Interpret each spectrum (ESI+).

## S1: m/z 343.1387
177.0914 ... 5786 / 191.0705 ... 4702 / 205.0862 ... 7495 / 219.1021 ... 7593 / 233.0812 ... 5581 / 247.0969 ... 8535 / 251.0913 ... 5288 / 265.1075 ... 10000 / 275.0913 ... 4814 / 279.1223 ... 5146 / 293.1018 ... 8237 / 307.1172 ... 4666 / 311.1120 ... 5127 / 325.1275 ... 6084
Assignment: Ion C16H23O8+, likely [M+H]+ of C16H22O8; structure open. RT 765 s.

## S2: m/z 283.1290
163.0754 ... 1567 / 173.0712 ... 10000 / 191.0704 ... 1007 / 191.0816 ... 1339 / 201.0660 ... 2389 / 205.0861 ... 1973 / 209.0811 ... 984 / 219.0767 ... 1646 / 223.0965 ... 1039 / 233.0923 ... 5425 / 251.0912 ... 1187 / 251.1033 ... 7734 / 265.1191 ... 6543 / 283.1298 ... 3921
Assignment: The ion is C13H19N2O5+. RT 765 s.

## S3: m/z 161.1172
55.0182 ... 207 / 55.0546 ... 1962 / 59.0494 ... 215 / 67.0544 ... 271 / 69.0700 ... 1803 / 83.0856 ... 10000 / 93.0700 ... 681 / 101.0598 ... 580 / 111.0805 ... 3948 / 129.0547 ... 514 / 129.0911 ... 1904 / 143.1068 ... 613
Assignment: Level 3: related to the [M+H-H2O]+ ion of Suberic acid, O=C(O)CCCCCCC(=O)O, with +H4 (+4.0313 Da). That gives C8H17O3+. Reads as four more hydrogens. Treat the relationship as a lead only. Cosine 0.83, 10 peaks. RT 766 s.

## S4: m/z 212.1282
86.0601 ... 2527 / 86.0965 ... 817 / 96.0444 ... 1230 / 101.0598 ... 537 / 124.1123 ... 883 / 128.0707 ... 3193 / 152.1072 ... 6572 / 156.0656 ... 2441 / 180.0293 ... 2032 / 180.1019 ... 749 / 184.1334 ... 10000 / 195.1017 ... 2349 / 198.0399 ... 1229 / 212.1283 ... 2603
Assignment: The ion is C11H18NO3+. Likely class: Carboxylic acids and derivatives. RT 768 s.

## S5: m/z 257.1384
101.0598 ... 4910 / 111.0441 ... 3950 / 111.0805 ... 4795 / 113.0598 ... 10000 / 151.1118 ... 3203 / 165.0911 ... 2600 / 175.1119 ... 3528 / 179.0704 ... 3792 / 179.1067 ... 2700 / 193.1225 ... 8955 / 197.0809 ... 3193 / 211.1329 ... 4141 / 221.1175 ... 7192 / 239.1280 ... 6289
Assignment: Ion C13H21O5+, likely [M+H]+ of C13H20O5; structure open. RT 768 s.

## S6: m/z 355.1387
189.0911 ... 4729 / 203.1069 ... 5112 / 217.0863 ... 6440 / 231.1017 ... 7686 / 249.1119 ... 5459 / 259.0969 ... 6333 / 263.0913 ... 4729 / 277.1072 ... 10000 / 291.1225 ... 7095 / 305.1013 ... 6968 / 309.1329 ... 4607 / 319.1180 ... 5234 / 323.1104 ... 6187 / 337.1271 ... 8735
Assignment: Ion C17H23O8+, likely [M+H]+ of C17H22O8; structure open. RT 768 s.

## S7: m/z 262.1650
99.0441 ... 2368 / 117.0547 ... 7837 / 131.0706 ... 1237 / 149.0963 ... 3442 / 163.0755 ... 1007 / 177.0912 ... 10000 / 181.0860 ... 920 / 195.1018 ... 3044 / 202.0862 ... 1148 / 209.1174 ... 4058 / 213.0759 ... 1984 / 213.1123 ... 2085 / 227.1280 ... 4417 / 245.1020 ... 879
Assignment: Ion C12H24NO5+, likely [M+NH4]+ of C12H20O5; structure open. RT 769 s.

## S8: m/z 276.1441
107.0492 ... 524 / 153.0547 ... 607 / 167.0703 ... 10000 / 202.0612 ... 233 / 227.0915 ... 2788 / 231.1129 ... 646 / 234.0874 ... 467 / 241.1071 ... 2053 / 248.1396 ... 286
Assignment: Ion C12H22NO6+, likely [M+NH4]+ of C12H18O6; structure open. RT 776 s.

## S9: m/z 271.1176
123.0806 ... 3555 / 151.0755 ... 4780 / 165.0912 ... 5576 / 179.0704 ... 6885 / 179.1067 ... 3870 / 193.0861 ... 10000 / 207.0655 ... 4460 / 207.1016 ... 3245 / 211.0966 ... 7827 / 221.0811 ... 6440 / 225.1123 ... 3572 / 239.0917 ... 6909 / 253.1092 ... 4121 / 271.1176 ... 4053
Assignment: The ion is C13H19O6+. RT 777 s.

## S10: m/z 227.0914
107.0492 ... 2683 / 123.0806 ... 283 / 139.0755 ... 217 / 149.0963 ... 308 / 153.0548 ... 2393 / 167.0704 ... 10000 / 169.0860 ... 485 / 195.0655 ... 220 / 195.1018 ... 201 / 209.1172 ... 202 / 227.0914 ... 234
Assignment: The ion is C11H15O5+. RT 777 s.

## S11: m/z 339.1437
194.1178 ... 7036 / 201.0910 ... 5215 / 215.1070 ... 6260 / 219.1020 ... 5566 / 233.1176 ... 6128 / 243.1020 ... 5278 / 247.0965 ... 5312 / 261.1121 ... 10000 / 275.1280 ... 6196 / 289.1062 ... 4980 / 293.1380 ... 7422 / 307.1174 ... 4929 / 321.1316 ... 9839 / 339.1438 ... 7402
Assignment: Ion C17H23O7+, likely [M+H]+ of C17H22O7; structure open. RT 778 s.

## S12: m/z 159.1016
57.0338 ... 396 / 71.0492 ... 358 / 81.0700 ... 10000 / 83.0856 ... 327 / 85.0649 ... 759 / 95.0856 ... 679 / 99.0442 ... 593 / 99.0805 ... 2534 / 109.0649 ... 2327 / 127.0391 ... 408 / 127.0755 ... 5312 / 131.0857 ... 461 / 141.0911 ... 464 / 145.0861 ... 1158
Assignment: Ion C8H15O3+, likely [M+H]+ of C8H14O3; structure open. RT 778 s.

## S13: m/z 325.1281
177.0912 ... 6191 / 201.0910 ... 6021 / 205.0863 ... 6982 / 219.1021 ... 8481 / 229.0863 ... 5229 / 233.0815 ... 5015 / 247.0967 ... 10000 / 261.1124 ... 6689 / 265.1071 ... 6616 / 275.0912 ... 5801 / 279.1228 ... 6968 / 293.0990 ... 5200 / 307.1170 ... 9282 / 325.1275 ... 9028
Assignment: The ion is C16H21O7+. RT 778 s.

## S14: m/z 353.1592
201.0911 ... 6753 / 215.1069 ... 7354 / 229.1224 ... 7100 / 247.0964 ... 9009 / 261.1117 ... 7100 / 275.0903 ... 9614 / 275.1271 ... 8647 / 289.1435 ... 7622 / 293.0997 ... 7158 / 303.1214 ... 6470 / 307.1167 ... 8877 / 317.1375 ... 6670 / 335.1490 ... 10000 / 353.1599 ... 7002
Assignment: Ion C18H25O7+, likely [M+H]+ of C18H24O7; structure open. RT 780 s.

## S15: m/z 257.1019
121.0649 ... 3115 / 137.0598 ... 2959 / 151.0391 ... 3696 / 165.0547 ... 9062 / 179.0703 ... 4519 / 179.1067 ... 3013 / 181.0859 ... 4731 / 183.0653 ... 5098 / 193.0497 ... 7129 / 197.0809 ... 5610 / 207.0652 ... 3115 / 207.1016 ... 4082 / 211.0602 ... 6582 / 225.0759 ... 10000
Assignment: Ion C12H17O6+, likely [M+H]+ of C12H16O6; structure open. RT 783 s.

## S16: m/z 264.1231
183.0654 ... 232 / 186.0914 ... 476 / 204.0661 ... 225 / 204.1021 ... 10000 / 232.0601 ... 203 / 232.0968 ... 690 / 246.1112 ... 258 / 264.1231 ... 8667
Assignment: The ion is C14H18NO4+. RT 785 s.

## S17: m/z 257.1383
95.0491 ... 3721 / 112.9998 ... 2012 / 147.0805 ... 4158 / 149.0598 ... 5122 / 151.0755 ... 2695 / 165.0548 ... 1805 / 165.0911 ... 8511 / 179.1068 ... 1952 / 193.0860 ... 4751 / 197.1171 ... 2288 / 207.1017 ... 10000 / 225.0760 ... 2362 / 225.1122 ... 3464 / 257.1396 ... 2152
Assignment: Ion C13H21O5+, likely [M+H]+ of C13H20O5; structure open. RT 789 s.

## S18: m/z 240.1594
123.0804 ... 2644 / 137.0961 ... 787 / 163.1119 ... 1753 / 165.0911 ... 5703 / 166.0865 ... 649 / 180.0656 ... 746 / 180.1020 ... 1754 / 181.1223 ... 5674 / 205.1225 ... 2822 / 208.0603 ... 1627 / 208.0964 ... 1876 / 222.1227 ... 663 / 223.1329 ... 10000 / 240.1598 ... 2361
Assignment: The ion is C13H22NO3+. RT 794 s.

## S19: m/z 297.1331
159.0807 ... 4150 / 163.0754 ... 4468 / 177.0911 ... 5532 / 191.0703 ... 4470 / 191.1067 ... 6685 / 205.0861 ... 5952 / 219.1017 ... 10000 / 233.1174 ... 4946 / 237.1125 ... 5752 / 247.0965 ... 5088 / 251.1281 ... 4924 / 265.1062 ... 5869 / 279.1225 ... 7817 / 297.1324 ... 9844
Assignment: Formula only (level 4): C15H20O6, [M+H]+. RT 796 s.

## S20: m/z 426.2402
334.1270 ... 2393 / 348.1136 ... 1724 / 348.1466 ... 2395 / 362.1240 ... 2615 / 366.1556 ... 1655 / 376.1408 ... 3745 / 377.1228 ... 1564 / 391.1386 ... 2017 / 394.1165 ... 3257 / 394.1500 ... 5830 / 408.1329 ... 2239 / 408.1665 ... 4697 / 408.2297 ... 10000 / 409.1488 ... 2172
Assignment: No annotation. RT 797 s.

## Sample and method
Source given for the study: environmental samples
Sample: extract: PPL solid-phase extraction; material: algae extract 45% in marine DOM; method: laboratory 24
Study: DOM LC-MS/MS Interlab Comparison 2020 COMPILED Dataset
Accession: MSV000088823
